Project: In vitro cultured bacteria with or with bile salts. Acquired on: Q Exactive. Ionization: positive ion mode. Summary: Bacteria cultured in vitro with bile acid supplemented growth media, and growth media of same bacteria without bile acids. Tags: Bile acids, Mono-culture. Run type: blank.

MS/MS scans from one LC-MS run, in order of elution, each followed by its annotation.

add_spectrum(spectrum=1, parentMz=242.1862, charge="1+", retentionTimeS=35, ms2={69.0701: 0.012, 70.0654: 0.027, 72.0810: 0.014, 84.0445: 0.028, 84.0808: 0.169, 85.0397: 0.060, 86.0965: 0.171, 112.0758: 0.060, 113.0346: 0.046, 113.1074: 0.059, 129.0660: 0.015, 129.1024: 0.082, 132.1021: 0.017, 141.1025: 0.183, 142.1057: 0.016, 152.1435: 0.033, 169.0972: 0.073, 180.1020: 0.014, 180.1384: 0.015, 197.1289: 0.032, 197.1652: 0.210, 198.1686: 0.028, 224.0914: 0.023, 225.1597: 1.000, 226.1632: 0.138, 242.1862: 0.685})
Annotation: Likely formula C12H23N3O2 ([M+H]+, ion C12H24N3O2+).
Fragment ions: m/z 242.1862 C12H24N3O2+ precursor | m/z 225.1597 C12H21N2O2+ (loss of NH3) | m/z 197.1652 C11H21N2O+ (loss of CH3NO) | m/z 169.0972 C8H13N2O2+ (loss of C4H11N) | m/z 141.1025 C7H13N2O+ | m/z 129.1024 C6H13N2O+ | m/z 113.1074 C6H13N2+ | m/z 113.0346 C4H5N2O2+ | m/z 112.0758 C6H10NO+ | m/z 86.0965 C5H12N+ | m/z 85.0397 C3H5N2O+ | m/z 84.0808 C5H10N+
Chance of each structure for C12H23N3O2 [M+H]+: 3-(4-aminobutyl)-6-(2-methylpropyl)piperazine-2,5-dione, CC(C)CC1NC(=O)C(CCCCN)NC1=O: 0.40 | 3-(4-aminobutyl)-6-[(2S)-butan-2-yl]piperazine-2,5-dione, CCC(C)C1NC(=O)C(CCCCN)NC1=O (in silico): 0.10 | none of these: 0.50

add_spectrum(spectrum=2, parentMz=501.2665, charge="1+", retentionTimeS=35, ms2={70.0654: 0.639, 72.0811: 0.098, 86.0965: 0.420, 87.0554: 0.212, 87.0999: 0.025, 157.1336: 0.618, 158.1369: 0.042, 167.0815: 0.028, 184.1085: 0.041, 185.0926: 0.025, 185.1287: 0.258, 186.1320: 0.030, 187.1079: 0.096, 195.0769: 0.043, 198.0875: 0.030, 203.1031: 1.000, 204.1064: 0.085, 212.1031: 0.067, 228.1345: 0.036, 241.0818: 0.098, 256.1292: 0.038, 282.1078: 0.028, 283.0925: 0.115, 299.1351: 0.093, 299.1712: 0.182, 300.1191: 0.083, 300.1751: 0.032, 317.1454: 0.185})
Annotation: Likely formula C21H36N6O8 ([M+H]+, ion C21H37N6O8+).
Fragment ions: m/z 317.1454 C12H21N4O6+ | m/z 300.1191 C12H18N3O6+ | m/z 299.1351 C12H19N4O5+ | m/z 283.0925 C12H15N2O6+ | m/z 241.0818 C10H13N2O5+ | m/z 212.1031 C9H14N3O3+ | m/z 203.1031 C8H15N2O4+ | m/z 195.0769 C9H11N2O3+ | m/z 187.1079 C8H15N2O3+ | m/z 185.1287 C9H17N2O2+ | m/z 184.1085 C8H14N3O2+ | m/z 157.1336 C8H17N2O+ | m/z 87.0554 C3H7N2O+ | m/z 86.0965 C5H12N+ | m/z 72.0811 C4H10N+ | m/z 70.0654 C4H8N+
Chance of each structure for C21H36N6O8 [M+H]+: CC(C)CC(NC(=O)C(C)N)C(=O)NC(CC(N)=O)C(=O)N1CCCC1C(=O)NC(CO)C(=O)O (in silico): 0.16 | CC(C)CC(NC(=O)C(C)N)C(=O)NC(CC(N)=O)C(=O)NC(CO)C(=O)N1CCCC1C(=O)O: 0.03 | none of these: 0.81

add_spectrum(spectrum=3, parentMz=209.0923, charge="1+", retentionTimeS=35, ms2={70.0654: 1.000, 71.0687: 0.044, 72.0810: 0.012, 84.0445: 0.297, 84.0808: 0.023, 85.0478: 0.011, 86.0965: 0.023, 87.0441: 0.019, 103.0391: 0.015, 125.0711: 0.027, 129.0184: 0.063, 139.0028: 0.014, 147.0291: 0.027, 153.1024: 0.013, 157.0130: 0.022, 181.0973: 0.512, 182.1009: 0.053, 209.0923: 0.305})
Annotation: The ion is C10H13N2O3+.
Fragment ions: m/z 209.0923 C10H13N2O3+ precursor | m/z 181.0973 C9H13N2O2+ (loss of CO) | m/z 84.0445 C4H6NO+ | m/z 70.0654 C4H8N+
Chance of each structure: 1,7-diazatricyclo[7.3.0.03,7]dodecane-2,6,8-trione, O=C1C2CCC(=O)N2C(=O)C2CCCN12 as [M+H]+: 0.21 | Cyclo(Pro-Glu), O=C(O)CCC1NC(=O)C2CCCN2C1=O as [M+H-H2O]+: 0.10 | PyroGlu-Pro, O=C1CCC(C(=O)N2CCCC2C(=O)O)N1 as [M+H-H2O]+: 0.06 | none of these: 0.63

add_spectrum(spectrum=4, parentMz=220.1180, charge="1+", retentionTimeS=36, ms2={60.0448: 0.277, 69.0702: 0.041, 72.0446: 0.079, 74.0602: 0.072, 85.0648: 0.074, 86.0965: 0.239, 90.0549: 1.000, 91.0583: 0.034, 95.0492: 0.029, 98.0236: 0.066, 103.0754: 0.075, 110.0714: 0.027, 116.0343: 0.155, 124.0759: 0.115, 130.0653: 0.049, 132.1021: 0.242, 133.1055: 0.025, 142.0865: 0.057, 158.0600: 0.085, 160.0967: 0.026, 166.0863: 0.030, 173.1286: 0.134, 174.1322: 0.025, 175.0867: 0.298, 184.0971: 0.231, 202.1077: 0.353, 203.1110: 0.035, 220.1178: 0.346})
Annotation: C9H17NO5, [M+H]+: pantothenic acid or an isomer (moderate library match). CC(C)(CO)C(O)C(=O)NCCC(=O)O.
Fragment ions: m/z 220.1178 C9H18NO5+ precursor | m/z 202.1077 C9H16NO4+ (loss of H2O) | m/z 184.0971 C9H14NO3+ (loss of 2 H2O) | m/z 166.0863 C9H12NO2+ (loss of 3 H2O) | m/z 160.0967 C7H14NO3+ (loss of C2H4O2) | m/z 142.0865 C7H12NO2+ (loss of C2H6O3) | m/z 124.0759 C7H10NO+ (loss of C2H8O4) | m/z 116.0343 C4H6NO3+ | m/z 103.0754 C5H11O2+ | m/z 98.0236 C4H4NO2+ | m/z 95.0492 C6H7O+ | m/z 90.0549 C3H8NO2+ | m/z 86.0965 C5H12N+ | m/z 85.0648 C5H9O+ | m/z 72.0446 C3H6NO+ | m/z 69.0702 C5H9+

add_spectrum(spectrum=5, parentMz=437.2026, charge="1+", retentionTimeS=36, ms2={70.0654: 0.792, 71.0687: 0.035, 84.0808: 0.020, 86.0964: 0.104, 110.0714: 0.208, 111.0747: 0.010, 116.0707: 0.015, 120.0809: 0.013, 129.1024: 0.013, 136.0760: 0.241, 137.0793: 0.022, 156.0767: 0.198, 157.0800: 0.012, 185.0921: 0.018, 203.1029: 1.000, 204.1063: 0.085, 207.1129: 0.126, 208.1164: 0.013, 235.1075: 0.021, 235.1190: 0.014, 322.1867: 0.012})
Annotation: Likely formula C20H28N4O7 ([M+H]+, ion C20H29N4O7+). Class: Polypeptides.
Fragment ions: m/z 207.1129 C11H15N2O2+ | m/z 203.1029 C8H15N2O4+ | m/z 156.0767 C6H10N3O2+ | m/z 136.0760 C8H10NO+ | m/z 110.0714 C5H8N3+ | m/z 86.0964 C5H12N+ | m/z 70.0654 C4H8N+
Chance of each structure for C20H28N4O7 [M+H]+: CC(NC(=O)C(N)Cc1ccc(O)cc1)C(=O)N1CCCC1C(=O)NC(CO)C(=O)O (in silico): 0.10 | CC(N)C(=O)NC(Cc1ccc(O)cc1)C(=O)N1CCCC1C(=O)NC(CO)C(=O)O (in silico): 0.06 | none of these: 0.84

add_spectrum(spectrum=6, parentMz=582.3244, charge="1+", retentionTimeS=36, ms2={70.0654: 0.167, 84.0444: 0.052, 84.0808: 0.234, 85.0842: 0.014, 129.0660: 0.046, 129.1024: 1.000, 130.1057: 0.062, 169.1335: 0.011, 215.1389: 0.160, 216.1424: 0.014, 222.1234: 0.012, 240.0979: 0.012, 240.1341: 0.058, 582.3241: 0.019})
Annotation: The ion is C26H44N7O8+.
Fragment ions: m/z 582.3241 C26H44N7O8+ precursor | m/z 240.1341 C11H18N3O3+ | m/z 215.1389 C10H19N2O3+ | m/z 129.1024 C6H13N2O+ | m/z 129.0660 C5H9N2O2+ | m/z 84.0808 C5H10N+ | m/z 84.0444 C4H6NO+ | m/z 70.0654 C4H8N+

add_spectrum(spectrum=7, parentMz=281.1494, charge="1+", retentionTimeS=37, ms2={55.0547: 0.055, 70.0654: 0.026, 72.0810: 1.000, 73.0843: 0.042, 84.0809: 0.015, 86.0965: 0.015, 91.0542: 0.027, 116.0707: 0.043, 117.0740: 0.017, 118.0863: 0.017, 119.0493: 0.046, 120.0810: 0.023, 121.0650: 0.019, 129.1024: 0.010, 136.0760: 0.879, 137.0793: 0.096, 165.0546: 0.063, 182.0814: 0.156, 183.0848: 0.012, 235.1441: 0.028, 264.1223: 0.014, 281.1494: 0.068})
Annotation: Level 3: C14H20N2O4 | [M+H]+ | Val-Tyr or isomer | CC(C)C(N)C(=O)NC(Cc1ccc(O)cc1)C(=O)O Ambiguous: Tyrosyl-Valine (CC(C)C(NC(=O)C(N)Cc1ccc(O)cc1)C(=O)O) fits too.
Fragment ions: m/z 281.1494 C14H21N2O4+ precursor | m/z 235.1441 C13H19N2O2+ (loss of CH2O2) | m/z 182.0814 C9H12NO3+ (loss of C5H9NO) | m/z 165.0546 C9H9O3+ | m/z 136.0760 C8H10NO+ | m/z 119.0493 C8H7O+ | m/z 91.0542 C7H7+ | m/z 72.0810 C4H10N+ | m/z 55.0547 C4H7+

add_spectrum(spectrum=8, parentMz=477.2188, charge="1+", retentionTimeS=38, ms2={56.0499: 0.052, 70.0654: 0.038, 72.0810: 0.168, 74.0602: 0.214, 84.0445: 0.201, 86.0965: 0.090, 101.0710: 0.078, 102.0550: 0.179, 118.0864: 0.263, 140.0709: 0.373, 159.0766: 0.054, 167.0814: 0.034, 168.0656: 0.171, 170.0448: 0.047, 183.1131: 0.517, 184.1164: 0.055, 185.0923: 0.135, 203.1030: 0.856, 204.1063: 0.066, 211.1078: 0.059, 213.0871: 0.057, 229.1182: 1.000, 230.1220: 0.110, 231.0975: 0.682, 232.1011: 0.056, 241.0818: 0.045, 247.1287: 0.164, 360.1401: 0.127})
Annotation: Likely formula C19H32N4O10 ([M+H]+, ion C19H33N4O10+).
Fragment ions: m/z 360.1401 C14H22N3O8+ | m/z 247.1287 C10H19N2O5+ | m/z 241.0818 C10H13N2O5+ | m/z 231.0975 C9H15N2O5+ | m/z 229.1182 C10H17N2O4+ | m/z 213.0871 C9H13N2O4+ | m/z 211.1078 C10H15N2O3+ | m/z 203.1030 C8H15N2O4+ | m/z 185.0923 C8H13N2O3+ | m/z 183.1131 C9H15N2O2+ | m/z 170.0448 C7H8NO4+ | m/z 168.0656 C8H10NO3+ | m/z 159.0766 C6H11N2O3+ | m/z 140.0709 C7H10NO2+ | m/z 118.0864 C5H12NO2+ | m/z 102.0550 C4H8NO2+ | m/z 101.0710 C4H9N2O+ | m/z 86.0965 C5H12N+ | m/z 84.0445 C4H6NO+ | m/z 74.0602 C3H8NO+ | m/z 72.0810 C4H10N+ | m/z 56.0499 C3H6N+
Chance of each structure for C19H32N4O10 [M+H]+: CC(C)C(NC(=O)C(CCC(=O)O)NC(=O)C(CCC(=O)O)NC(=O)C(N)C(C)O)C(=O)O (in silico): 0.16 | none of these: 0.84

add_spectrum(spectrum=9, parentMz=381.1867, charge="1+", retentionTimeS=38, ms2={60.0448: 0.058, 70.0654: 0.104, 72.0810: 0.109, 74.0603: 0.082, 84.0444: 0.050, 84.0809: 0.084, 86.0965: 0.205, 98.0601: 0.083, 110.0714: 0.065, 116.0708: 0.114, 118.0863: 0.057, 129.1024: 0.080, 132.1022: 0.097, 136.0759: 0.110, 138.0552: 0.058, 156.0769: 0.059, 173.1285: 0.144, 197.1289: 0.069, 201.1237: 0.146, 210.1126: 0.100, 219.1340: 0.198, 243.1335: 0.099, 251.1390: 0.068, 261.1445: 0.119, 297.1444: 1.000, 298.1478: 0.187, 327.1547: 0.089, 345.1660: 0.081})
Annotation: Likely formula C15H28N2O9 ([M+H]+, ion C15H29N2O9+).
Fragment ions: m/z 345.1660 C15H25N2O7+ (loss of 2 H2O) | m/z 327.1547 C15H23N2O6+ (loss of 3 H2O) | m/z 297.1444 C14H21N2O5+ (loss of CH8O4) | m/z 261.1445 C11H21N2O5+ | m/z 251.1390 C13H19N2O3+ | m/z 243.1335 C11H19N2O4+ | m/z 219.1340 C9H19N2O4+ | m/z 201.1237 C9H17N2O3+ | m/z 197.1289 C10H17N2O2+ | m/z 173.1285 C8H17N2O2+ | m/z 138.0552 C7H8NO2+ | m/z 136.0759 C8H10NO+ | m/z 132.1022 C6H14NO2+ | m/z 129.1024 C6H13N2O+ | m/z 118.0863 C5H12NO2+ | m/z 116.0708 C5H10NO2+ | m/z 98.0601 C5H8NO+ | m/z 86.0965 C5H12N+ | m/z 84.0809 C5H10N+ | m/z 84.0444 C4H6NO+ | m/z 74.0603 C3H8NO+ | m/z 72.0810 C4H10N+ | m/z 70.0654 C4H8N+ | m/z 60.0448 C2H6NO+

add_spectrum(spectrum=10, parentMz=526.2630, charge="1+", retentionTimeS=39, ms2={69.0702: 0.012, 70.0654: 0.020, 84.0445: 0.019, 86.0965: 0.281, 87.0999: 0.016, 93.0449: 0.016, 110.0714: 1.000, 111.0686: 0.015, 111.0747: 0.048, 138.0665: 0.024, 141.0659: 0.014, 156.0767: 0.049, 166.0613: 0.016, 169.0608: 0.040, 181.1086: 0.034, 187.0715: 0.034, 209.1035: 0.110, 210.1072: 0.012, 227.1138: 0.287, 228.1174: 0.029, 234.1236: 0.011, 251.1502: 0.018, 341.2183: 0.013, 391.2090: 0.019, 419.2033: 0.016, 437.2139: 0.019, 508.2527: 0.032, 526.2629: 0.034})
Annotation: Likely formula C22H35N7O8 ([M+H]+, ion C22H36N7O8+).
Fragment ions: m/z 526.2629 C22H36N7O8+ precursor | m/z 227.1138 C9H15N4O3+ | m/z 209.1035 C9H13N4O2+ | m/z 169.0608 C7H9N2O3+ | m/z 156.0767 C6H10N3O2+ | m/z 110.0714 C5H8N3+ | m/z 86.0965 C5H12N+
Chance of each structure for C22H35N7O8 [M+H]+: CCC(C)C(NC(=O)CNC(=O)C(N)CCC(=O)O)C(=O)NC(Cc1cnc[nH]1)C(=O)NC(C)C(=O)O (in silico): 0.14 | CC(C)CC(NC(=O)CNC(=O)C(N)CCC(=O)O)C(=O)NC(Cc1cnc[nH]1)C(=O)NC(C)C(=O)O: 0.08 | none of these: 0.78

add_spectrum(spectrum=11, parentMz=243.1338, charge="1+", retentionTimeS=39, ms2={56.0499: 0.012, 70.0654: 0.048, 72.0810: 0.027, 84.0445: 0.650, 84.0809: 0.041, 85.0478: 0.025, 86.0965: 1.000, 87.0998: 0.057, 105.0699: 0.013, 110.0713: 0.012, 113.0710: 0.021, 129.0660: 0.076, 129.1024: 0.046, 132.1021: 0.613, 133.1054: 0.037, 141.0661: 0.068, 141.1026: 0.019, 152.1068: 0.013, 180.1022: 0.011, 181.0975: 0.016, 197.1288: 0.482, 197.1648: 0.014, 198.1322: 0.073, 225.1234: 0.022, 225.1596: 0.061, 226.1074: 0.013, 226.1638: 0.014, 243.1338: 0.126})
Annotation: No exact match. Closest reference: Pyroglutamylvaline, CC(C)C(NC(=O)C1CCC(=O)N1)C(=O)O ([M+H]+ 229.1183), shifted by +14.0157 (+CH2). So [M+H]+ of C11H18N2O4. Probably one more CH2 (methylated form or homolog); the site is not known. The scaffold is a hypothesis.
Fragment ions: m/z 243.1338 C11H19N2O4+ precursor | m/z 225.1234 C11H17N2O3+ (loss of H2O) | m/z 197.1288 C10H17N2O2+ (loss of CH2O2) | m/z 152.1068 C9H14NO+ (loss of C2H5NO3) | m/z 132.1021 C6H14NO2+ | m/z 129.0660 C5H9N2O2+ | m/z 86.0965 C5H12N+ | m/z 84.0809 C5H10N+ | m/z 84.0445 C4H6NO+ | m/z 72.0810 C4H10N+ | m/z 70.0654 C4H8N+ | m/z 56.0499 C3H6N+

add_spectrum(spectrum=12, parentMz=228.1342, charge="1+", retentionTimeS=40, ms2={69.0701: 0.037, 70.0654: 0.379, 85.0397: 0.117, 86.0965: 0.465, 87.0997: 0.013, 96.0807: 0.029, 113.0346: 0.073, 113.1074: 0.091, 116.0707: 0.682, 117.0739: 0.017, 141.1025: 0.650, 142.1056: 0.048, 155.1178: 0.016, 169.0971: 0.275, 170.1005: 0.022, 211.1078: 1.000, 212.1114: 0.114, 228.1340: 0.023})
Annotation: Likely formula C10H17N3O3 ([M+H]+, ion C10H18N3O3+).
Fragment ions: m/z 228.1340 C10H18N3O3+ precursor | m/z 211.1078 C10H15N2O3+ (loss of NH3) | m/z 169.0971 C8H13N2O2+ (loss of C2H5NO) | m/z 141.1025 C7H13N2O+ (loss of C3H5NO2) | m/z 116.0707 C5H10NO2+ | m/z 113.1074 C6H13N2+ | m/z 113.0346 C4H5N2O2+ | m/z 86.0965 C5H12N+ | m/z 85.0397 C3H5N2O+ | m/z 70.0654 C4H8N+
Chance of each structure for C10H17N3O3 [M+H]+: Cordycedipeptide A, CCC(C)C1NC(=O)C(CC(N)=O)NC1=O: 0.39 | CC(C)CC1NC(=O)C(CC(N)=O)NC1=O: 0.20 | none of these: 0.41

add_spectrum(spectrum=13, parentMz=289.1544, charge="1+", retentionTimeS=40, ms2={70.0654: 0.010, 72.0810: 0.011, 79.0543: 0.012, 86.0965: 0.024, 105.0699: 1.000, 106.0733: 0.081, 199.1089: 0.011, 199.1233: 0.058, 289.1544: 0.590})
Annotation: The ion is C16H21N2O3+.
Fragment ions: m/z 289.1544 C16H21N2O3+ precursor | m/z 199.1233 C13H15N2+ (loss of C3H6O3) | m/z 105.0699 C8H9+

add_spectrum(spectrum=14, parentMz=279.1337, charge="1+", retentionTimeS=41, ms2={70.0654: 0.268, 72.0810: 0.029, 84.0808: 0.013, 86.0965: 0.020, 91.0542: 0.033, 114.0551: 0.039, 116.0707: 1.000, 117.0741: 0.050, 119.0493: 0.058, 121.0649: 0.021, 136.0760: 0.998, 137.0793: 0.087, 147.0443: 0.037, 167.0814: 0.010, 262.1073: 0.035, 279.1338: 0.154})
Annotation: C14H18N2O4, seen as [M+H]+. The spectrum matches tyrosyl-proline, c1(CC(N)C(=O)N2CCCC2C(=O)O)ccc(O)cc1 (MSI level 2). No standard was run, so an isomer is possible.
Fragment ions: m/z 279.1338 C14H19N2O4+ precursor | m/z 262.1073 C14H16NO4+ (loss of NH3) | m/z 147.0443 C9H7O2+ | m/z 136.0760 C8H10NO+ tyrosine immonium | m/z 121.0649 C8H9O+ | m/z 119.0493 C8H7O+ | m/z 116.0707 C5H10NO2+ (piece *N1CCCC1C(=O)O) | m/z 114.0551 C5H8NO2+ (piece *N1CCCC1C(=O)O) | m/z 91.0542 C7H7+ benzyl/tropylium | m/z 86.0965 C5H12N+ | m/z 84.0808 C5H10N+ | m/z 72.0810 C4H10N+ | m/z 70.0654 C4H8N+ pyrrolinium (proline/pyrrolidine immonium)

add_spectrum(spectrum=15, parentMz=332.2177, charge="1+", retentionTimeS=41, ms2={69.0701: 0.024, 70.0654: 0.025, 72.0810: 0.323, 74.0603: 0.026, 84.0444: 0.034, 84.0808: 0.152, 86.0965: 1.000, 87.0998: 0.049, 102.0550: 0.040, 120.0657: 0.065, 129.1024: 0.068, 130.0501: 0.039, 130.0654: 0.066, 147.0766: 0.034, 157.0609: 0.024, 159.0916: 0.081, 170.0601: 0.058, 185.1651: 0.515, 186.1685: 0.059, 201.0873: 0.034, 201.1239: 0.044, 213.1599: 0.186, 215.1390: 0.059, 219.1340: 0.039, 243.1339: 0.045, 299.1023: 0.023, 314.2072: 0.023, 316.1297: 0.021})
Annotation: Likely formula C15H29N3O5 ([M+H]+, ion C15H30N3O5+).
Fragment ions: m/z 243.1339 C11H19N2O4+ (loss of C4H11NO) | m/z 215.1390 C10H19N2O3+ | m/z 213.1599 C11H21N2O2+ | m/z 201.1239 C9H17N2O3+ | m/z 185.1651 C10H21N2O+ | m/z 170.0601 C11H8NO+ | m/z 159.0916 C10H11N2+ | m/z 130.0654 C9H8N+ | m/z 129.1024 C6H13N2O+ | m/z 120.0657 C4H10NO3+ | m/z 86.0965 C5H12N+ | m/z 84.0808 C5H10N+ | m/z 72.0810 C4H10N+

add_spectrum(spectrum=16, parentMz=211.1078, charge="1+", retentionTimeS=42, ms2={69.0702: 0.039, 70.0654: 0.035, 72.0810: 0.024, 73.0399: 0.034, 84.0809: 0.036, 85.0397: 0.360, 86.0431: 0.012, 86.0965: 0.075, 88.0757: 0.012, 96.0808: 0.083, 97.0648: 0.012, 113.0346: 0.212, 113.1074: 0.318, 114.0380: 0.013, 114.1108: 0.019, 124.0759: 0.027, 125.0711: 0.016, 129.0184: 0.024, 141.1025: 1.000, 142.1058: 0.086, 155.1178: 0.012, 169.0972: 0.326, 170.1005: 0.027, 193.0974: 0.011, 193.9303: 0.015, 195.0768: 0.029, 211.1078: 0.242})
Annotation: The ion is C10H15N2O3+.
Fragment ions: m/z 211.1078 C10H15N2O3+ precursor | m/z 169.0972 C8H13N2O2+ (loss of C2H2O) | m/z 141.1025 C7H13N2O+ (loss of C3H2O2) | m/z 113.1074 C6H13N2+ (loss of C4H2O3) | m/z 113.0346 C4H5N2O2+ (loss of C6H10O) | m/z 96.0808 C6H10N+ | m/z 86.0965 C5H12N+ | m/z 85.0397 C3H5N2O+

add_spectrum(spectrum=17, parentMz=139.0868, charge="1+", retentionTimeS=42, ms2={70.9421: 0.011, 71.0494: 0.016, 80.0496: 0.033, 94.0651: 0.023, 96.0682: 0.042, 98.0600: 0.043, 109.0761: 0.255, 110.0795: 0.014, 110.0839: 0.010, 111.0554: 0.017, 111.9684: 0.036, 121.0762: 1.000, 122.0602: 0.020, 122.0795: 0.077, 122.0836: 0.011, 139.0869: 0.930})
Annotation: Likely formula C7H10N2O ([M+H]+, ion C7H11N2O+).
Fragment ions: m/z 139.0869 C7H11N2O+ precursor | m/z 121.0762 C7H9N2+ (loss of H2O) | m/z 109.0761 C6H9N2+ (loss of CH2O) | m/z 98.0600 C5H8NO+ (loss of C2H3N)
Chance of each structure for C7H10N2O [M+H]+: 2-(3-methylpyrazin-2-yl)ethanol, Cc1nccnc1CCO: 0.30 | 2-(6-methylpyrazin-2-yl)ethanol, Cc1cncc(CCO)n1: 0.21 | 2-(5-methylpyrazin-2-yl)ethanol, Cc1cnc(CCO)cn1: 0.05 | 3-(2-methyl-1H-imidazol-5-yl)prop-2-en-1-ol, Cc1ncc(C=CCO)[nH]1: 0.03 | none of these: 0.41

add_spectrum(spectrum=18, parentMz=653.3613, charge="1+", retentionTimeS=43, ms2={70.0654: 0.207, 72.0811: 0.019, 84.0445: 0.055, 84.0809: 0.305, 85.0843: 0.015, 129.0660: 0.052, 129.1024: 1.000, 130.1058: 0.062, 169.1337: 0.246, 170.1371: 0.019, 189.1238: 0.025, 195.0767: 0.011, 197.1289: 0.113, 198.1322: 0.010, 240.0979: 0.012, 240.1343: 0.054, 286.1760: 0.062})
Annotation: The ion is C29H49N8O9+.
Fragment ions: m/z 286.1760 C13H24N3O4+ | m/z 240.1343 C11H18N3O3+ | m/z 197.1289 C10H17N2O2+ | m/z 169.1337 C9H17N2O+ | m/z 129.1024 C6H13N2O+ | m/z 129.0660 C5H9N2O2+ | m/z 84.0809 C5H10N+ | m/z 84.0445 C4H6NO+ | m/z 70.0654 C4H8N+

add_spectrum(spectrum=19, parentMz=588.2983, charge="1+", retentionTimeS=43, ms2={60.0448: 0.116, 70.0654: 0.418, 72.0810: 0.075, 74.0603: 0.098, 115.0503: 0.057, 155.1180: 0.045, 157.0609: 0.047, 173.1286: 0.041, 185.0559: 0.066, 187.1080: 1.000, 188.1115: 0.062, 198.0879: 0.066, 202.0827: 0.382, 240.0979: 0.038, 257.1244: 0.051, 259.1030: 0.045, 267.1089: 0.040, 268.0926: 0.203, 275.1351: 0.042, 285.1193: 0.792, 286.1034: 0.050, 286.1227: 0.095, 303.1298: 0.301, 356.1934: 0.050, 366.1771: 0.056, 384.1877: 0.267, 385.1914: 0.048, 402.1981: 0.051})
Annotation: Likely formula C24H41N7O10 ([M+H]+, ion C24H42N7O10+). Class: Carboxylic acids and derivatives.
Fragment ions: m/z 402.1981 C16H28N5O7+ | m/z 356.1934 C15H26N5O5+ | m/z 286.1034 C11H16N3O6+ | m/z 275.1351 C10H19N4O5+ | m/z 268.0926 C11H14N3O5+ | m/z 267.1089 C11H15N4O4+ | m/z 257.1244 C10H17N4O4+ | m/z 202.0827 C7H12N3O4+ | m/z 198.0879 C8H12N3O3+ | m/z 187.1080 C8H15N2O3+ | m/z 185.0559 C7H9N2O4+ | m/z 173.1286 C8H17N2O2+ | m/z 157.0609 C6H9N2O3+ | m/z 155.1180 C8H15N2O+ | m/z 115.0503 C4H7N2O2+ | m/z 74.0603 C3H8NO+ | m/z 72.0810 C4H10N+ | m/z 70.0654 C4H8N+ | m/z 60.0448 C2H6NO+

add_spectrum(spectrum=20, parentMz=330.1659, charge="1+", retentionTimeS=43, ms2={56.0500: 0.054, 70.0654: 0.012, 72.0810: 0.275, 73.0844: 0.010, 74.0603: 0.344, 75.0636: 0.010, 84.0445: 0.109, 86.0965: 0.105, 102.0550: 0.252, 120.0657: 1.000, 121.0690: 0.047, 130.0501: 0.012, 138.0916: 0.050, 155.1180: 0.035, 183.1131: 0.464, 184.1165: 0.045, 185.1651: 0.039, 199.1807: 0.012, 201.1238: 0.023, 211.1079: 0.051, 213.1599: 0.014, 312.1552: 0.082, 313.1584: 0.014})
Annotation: The ion is C14H24N3O6+.
Fragment ions: m/z 312.1552 C14H22N3O5+ (loss of H2O) | m/z 211.1079 C10H15N2O3+ | m/z 183.1131 C9H15N2O2+ | m/z 138.0916 C8H12NO+ | m/z 120.0657 C4H10NO3+ | m/z 102.0550 C4H8NO2+ | m/z 86.0965 C5H12N+ | m/z 84.0445 C4H6NO+ | m/z 74.0603 C3H8NO+ | m/z 72.0810 C4H10N+ | m/z 56.0500 C3H6N+

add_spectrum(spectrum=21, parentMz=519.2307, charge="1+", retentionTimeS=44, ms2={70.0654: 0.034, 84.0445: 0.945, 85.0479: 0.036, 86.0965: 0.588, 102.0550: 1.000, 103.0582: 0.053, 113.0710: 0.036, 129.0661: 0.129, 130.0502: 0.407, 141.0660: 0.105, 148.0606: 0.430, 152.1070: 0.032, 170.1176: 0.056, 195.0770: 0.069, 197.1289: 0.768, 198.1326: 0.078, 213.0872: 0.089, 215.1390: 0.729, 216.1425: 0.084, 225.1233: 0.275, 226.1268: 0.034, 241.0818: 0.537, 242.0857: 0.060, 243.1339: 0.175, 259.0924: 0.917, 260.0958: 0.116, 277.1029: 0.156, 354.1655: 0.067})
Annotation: Likely formula C21H34N4O11 ([M+H]+, ion C21H35N4O11+).
Fragment ions: m/z 354.1655 C16H24N3O6+ | m/z 277.1029 C10H17N2O7+ | m/z 259.0924 C10H15N2O6+ | m/z 243.1339 C11H19N2O4+ | m/z 241.0818 C10H13N2O5+ | m/z 225.1233 C11H17N2O3+ | m/z 215.1390 C10H19N2O3+ | m/z 213.0872 C9H13N2O4+ | m/z 197.1289 C10H17N2O2+ | m/z 195.0770 C9H11N2O3+ | m/z 170.1176 C9H16NO2+ | m/z 148.0606 C5H10NO4+ | m/z 141.0660 C6H9N2O2+ | m/z 130.0502 C5H8NO3+ | m/z 129.0661 C5H9N2O2+ | m/z 102.0550 C4H8NO2+ | m/z 86.0965 C5H12N+ | m/z 84.0445 C4H6NO+
Chance of each structure for C21H34N4O11 [M+H]+: CC(C)CC(NC(=O)C(N)CCC(=O)O)C(=O)NC(CCC(=O)O)C(=O)NC(CCC(=O)O)C(=O)O (in silico): 0.15 | none of these: 0.85

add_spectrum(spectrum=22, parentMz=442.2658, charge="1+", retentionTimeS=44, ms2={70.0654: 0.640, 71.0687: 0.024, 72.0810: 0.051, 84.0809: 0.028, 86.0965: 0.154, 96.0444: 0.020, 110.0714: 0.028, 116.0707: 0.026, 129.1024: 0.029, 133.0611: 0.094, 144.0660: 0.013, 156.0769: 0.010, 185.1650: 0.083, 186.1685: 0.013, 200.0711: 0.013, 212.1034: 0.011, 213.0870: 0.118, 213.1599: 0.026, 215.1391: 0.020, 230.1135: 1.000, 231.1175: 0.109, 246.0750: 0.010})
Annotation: Likely formula C20H35N5O6 ([M+H]+, ion C20H36N5O6+).
Fragment ions: m/z 230.1135 C9H16N3O4+ | m/z 213.0870 C9H13N2O4+ | m/z 185.1650 C10H21N2O+ | m/z 133.0611 C4H9N2O3+ | m/z 86.0965 C5H12N+ | m/z 72.0810 C4H10N+ | m/z 70.0654 C4H8N+
Chance of each structure for C20H35N5O6 [M+H]+: CC(C)CC(N)C(=O)NC(C(=O)N1CCCC1C(=O)NC(CC(N)=O)C(=O)O)C(C)C (in silico): 0.07 | CCC(C)C(N)C(=O)NC(C(=O)N1CCCC1C(=O)NC(CC(N)=O)C(=O)O)C(C)C (in silico): 0.04 | none of these: 0.89
